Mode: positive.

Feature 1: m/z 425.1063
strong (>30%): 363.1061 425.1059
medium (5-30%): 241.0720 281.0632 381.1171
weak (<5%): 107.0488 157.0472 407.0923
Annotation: No annotation. It comes off at 152 s.

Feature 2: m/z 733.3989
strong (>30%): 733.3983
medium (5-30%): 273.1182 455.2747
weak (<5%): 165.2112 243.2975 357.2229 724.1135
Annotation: Not annotated. It comes off at 170 s.

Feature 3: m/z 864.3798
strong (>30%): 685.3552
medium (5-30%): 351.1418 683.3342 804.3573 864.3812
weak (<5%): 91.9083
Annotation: Not annotated. It comes off at 181 s.

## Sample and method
Organism or sample type: Cucumis melo and Bacillus subtilis
MS platform: Q Exactive
Preparation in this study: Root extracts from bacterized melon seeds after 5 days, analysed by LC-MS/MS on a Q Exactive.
Setting: root position: mitad
Material: seed root
Genotype: pps knockout
Time: 5 days
Study: Bacterized roots 3
